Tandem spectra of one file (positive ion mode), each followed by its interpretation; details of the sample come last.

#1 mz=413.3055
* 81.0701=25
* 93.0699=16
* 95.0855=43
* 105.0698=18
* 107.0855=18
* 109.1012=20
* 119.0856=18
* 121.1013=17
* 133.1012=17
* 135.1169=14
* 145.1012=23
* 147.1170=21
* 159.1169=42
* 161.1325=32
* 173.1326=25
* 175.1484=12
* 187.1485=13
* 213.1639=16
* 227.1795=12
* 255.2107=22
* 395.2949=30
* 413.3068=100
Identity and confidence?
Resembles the [M+H-H2O]+ spectrum of 9-acetyl-17-hydroxy-10,14-dimethyl-20-oxahexacyclo[11.9.0.0<2,10>.0<4,9>.0<14, 19>.0<19,21>]docosane (CC(=O)C12CCCCC1CC1C3CC4OC45CC(O)CCC5(C)C3CCC12C, m/z 369.2788); the precursor differs by +C2H4O. Ion formula C27H41O3+. The scaffold is a hypothesis. RT 261 s.

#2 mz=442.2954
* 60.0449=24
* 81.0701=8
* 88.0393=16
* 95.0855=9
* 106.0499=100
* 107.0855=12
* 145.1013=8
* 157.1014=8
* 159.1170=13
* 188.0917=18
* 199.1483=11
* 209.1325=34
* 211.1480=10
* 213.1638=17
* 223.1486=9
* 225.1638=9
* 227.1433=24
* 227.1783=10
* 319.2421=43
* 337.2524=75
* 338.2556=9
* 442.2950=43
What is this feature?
Ion C27H40NO4+, likely [M+H-2H2O]+ of C27H43NO6; structure open. RT 261 s.
Possible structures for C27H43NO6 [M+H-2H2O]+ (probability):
- CC(CCC(=O)NC(CO)C(=O)O)C1CCC2=C3CCC4CC(O)CCC4(C)C3CC(O)C21C (in silico) (0.15)
- other (0.85)

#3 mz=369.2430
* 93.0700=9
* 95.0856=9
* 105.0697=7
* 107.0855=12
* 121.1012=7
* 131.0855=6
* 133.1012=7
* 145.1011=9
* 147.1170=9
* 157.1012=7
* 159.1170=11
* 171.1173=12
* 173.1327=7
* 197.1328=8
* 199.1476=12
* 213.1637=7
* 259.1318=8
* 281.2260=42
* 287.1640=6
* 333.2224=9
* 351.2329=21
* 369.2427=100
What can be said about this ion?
Ion C24H33O3+, likely [M+H-2H2O]+ of C24H36O5; structure open. RT 262 s.

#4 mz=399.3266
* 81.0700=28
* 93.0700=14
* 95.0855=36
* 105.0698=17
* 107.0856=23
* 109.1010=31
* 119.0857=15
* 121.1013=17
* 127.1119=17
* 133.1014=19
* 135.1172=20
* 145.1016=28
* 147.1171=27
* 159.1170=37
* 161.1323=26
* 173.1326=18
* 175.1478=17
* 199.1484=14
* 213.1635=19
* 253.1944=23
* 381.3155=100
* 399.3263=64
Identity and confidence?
Composition C27H43O2+; not identified further. RT 265 s.

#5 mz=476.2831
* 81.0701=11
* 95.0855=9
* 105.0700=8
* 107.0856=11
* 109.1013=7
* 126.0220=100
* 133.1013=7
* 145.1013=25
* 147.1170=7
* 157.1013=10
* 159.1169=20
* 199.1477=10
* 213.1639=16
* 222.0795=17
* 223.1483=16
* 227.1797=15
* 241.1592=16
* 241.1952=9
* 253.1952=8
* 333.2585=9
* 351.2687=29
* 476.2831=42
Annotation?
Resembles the [M+H-2H2O]+ spectrum of (((7a,12b)-7,12-dihydroxy-24-oxocholan-24-yl)amino)ethanesulfonic acid (CC(CCC(=O)NCCS(=O)(=O)O)C1CCC2C3C(O)CC4CCCCC4(C)C3CC(O)C12C, m/z 464.2829); the precursor differs by +C. Ion formula C27H42NO4S+. Treat the relationship as a lead only. RT 266 s.

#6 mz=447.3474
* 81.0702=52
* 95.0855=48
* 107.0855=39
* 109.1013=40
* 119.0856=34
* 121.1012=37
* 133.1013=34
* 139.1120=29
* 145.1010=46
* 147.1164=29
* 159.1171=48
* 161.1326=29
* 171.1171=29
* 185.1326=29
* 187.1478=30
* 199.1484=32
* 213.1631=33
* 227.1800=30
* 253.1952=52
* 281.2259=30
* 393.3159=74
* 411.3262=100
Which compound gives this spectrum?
Level 3: related to the [M+H-2H2O]+ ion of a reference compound, CC(CCC(O)CCO)C1CCC2C3C(O)CC4CC(O)CCC4(C)C3CC(O)C12C, with +C2H4O (+44.0262 Da). That gives C28H47O4+. Treat the relationship as a lead only. RT 266 s.

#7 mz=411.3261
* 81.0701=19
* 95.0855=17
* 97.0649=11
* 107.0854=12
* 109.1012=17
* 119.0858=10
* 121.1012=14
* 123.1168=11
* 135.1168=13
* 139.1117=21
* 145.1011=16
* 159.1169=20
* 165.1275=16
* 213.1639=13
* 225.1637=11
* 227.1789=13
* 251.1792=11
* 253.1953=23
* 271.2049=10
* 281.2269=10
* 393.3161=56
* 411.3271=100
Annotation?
Composition C28H43O2+; not identified further. RT 267 s.

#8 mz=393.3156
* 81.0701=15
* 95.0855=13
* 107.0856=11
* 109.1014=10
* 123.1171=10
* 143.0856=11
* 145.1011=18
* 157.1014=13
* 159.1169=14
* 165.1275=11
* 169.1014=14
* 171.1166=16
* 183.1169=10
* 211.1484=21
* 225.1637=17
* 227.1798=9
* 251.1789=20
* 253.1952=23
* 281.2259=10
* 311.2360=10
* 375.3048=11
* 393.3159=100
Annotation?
The ion is best explained as C28H41O+. Possibly an in-source product of scan 6. RT 267 s.

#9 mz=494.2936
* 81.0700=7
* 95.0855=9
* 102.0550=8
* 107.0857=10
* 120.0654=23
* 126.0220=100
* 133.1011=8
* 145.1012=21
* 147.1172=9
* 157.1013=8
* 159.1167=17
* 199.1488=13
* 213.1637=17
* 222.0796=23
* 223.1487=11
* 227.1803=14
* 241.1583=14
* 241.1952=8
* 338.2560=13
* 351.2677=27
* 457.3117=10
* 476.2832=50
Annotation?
Level 3: related to the [M+H-2H2O]+ ion of Taurocholic acid, CC(CCC(O)=NCCS(=O)(=O)O)C1CCC2C3C(O)CC4CC(O)CCC4(C)C3CC(O)C12C, with +CH2 (+14.0157 Da). Ion formula C27H44NO5S+. Reads as one more CH2 (methylated form or homolog). The scaffold is a hypothesis. RT 267 s.

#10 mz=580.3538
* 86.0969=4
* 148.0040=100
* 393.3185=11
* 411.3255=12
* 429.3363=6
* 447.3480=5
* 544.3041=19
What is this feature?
No confident match or formula. RT 267 s.

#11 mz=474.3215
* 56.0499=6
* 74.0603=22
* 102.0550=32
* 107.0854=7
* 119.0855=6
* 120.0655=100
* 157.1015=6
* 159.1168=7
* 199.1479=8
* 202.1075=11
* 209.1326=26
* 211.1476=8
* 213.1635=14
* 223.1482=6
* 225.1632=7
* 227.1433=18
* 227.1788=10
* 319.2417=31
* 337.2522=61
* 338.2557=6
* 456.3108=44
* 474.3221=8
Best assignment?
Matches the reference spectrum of Thr-CA. Formula C28H47NO7, ion [M+H-2H2O]+, structure CC(O)C(NC(=O)CCC(C)C1CCC2C3C(O)CC4CC(O)CCC4(C)C3CC(O)C12C)C(=O)O. The spectrum does not separate it from Thr-bMCA (CC(O)C(NC(=O)CCC(C)C1CCC2C3C(O)C(O)C4CC(O)CCC4(C)C3CCC12C)C(=O)O). RT 267 s.

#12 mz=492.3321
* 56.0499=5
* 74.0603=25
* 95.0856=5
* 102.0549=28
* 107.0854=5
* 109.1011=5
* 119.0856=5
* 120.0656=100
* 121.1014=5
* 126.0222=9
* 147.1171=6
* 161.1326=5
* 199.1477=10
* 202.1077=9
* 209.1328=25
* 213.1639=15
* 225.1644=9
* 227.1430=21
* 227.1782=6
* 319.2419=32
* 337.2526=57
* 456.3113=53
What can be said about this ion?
Composition C28H46NO6+; not identified further. Likely class: Steroids and steroid derivatives. RT 268 s.

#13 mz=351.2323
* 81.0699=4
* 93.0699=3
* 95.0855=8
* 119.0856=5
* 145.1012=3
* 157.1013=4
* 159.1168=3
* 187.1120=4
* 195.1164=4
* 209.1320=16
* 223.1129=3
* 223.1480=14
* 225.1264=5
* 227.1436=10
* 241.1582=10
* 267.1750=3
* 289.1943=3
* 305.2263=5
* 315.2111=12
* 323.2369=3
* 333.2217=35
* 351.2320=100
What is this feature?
Ion formula probably C24H31O2+. Another ion of the same compound would help confirm this. RT 268 s.

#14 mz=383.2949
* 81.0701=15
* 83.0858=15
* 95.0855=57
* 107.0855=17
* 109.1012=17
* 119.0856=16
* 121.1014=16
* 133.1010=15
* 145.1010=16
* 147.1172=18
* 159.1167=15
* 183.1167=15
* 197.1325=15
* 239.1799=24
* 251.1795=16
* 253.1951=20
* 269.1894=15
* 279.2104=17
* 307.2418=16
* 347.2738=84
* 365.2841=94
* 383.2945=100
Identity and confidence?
Composition C26H39O2+; not identified further. Likely class: Steroids and steroid derivatives. RT 269 s.

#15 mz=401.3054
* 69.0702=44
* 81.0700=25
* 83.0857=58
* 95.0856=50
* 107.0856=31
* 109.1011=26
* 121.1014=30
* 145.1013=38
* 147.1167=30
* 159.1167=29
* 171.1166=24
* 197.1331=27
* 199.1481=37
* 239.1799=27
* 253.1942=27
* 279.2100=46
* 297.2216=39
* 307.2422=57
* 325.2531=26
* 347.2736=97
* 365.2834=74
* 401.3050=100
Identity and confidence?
Composition C26H41O3+; not identified further. Likely class: Steroids and steroid derivatives. RT 269 s.

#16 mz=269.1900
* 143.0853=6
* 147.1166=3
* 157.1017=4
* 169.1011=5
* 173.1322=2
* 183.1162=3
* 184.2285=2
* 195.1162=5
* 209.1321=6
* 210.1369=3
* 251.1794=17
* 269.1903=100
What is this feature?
Composition C19H25O+; not identified further. Likely class: Steroids and steroid derivatives. RT 270 s.

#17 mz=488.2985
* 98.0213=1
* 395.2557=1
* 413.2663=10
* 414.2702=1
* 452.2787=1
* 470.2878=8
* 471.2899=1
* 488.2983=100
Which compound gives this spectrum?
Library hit: glycocholic acid; C26H43NO6; [M+Na]+; C12(C)C(O)CC3C(C(O)CC4CC(O)CCC43C)C1CCC2C(C)CCC(=O)NCC(=O)O. (Lipids and lipid-like molecules > Steroids and steroid derivatives). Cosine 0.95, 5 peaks. RT 270 s.

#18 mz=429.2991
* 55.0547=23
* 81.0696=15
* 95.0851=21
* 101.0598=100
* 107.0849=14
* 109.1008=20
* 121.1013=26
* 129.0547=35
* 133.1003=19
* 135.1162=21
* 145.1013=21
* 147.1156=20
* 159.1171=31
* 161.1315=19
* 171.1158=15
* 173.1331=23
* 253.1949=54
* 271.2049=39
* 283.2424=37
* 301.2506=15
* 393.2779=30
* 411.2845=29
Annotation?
Composition C27H41O4+; not identified further. RT 274 s.

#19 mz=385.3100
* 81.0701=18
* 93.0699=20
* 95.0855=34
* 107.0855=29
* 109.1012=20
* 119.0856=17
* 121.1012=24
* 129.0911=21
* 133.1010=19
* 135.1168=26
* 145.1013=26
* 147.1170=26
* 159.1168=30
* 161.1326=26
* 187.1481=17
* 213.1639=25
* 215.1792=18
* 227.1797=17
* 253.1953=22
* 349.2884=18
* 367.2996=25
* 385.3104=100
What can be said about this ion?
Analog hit: 24-oxocholesterol (LMST01010133) | CC(C)C(=O)CCC(C)C1CCC2C3CC=C4CC(O)CCC4(C)C3CCC12C | [M+H-H2O]+ | delta +1.9793 | +O -CH2. That gives C26H41O2+. The formula is firmer than the structure. RT 274 s.

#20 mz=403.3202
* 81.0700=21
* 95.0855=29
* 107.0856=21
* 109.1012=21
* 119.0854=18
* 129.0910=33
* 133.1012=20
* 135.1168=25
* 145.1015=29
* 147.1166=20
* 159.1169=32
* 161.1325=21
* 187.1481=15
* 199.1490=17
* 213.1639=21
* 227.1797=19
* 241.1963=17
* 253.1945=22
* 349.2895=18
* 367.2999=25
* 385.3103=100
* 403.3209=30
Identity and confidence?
Composition C26H43O3+; not identified further. Likely class: Steroids and steroid derivatives. RT 275 s.

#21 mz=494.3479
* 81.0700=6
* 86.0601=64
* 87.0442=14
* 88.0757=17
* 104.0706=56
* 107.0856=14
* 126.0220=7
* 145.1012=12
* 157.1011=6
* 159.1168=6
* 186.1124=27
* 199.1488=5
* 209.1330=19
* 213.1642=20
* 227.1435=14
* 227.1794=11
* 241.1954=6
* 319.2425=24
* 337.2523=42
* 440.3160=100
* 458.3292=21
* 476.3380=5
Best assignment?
Ion C28H48NO6+, likely [M+H]+ of C28H47NO6; structure open. Likely class: Steroids and steroid derivatives. RT 276 s.

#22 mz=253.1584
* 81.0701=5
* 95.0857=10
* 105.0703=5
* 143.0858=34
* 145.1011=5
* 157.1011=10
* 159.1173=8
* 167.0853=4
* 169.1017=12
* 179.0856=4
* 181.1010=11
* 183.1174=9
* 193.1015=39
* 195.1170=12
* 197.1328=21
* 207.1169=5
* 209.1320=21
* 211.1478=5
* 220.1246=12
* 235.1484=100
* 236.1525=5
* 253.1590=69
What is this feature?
Composition C18H21O+; not identified further. RT 277 s.

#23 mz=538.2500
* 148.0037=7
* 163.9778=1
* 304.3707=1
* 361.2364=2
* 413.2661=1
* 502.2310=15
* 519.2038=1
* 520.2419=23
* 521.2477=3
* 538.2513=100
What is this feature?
No confident match or formula. RT 278 s.

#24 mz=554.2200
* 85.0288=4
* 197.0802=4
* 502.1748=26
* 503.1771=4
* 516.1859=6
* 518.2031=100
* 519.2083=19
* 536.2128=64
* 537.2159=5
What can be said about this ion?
No confident match or formula. RT 278 s.

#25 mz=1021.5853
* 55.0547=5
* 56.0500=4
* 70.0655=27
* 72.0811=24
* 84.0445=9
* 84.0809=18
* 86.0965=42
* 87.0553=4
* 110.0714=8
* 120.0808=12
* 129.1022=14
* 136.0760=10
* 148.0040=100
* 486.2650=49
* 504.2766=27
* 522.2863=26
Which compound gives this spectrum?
Composition C52H90N2NaO12S2+; not identified further. Likely class: Steroids and steroid derivatives. RT 279 s.
Possible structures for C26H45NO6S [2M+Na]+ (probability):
- Taurodeoxycholic acid, CC(CCC(=O)NCCS(=O)(=O)O)C1CCC2C3CCC4CC(O)CCC4(C)C3CC(O)C12C (0.30)
- Taurochenodeoxycholic acid, CC(CCC(=O)NCCS(=O)(=O)O)C1CCC2C3C(O)CC4CC(O)CCC4(C)C3CCC12C (0.05)
- CC(CCC(=O)NCCS(=O)(=O)O)C1CCC2C1C(C)CC1C2C(O)CC2CC(O)CCC21C (0.04)
- other (0.61)

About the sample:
Source: Mus musculus
MS platform: Q Exactive
Study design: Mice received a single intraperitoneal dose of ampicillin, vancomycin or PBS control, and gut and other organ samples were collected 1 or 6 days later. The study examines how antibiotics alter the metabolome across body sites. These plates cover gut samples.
Run details: method: reverse phase C18, positive ESI, Q Exactive; material: gallbladder; extract: methanol-water (1:1)
Title: ABX 3D Mouse Plates 1-16
Accession: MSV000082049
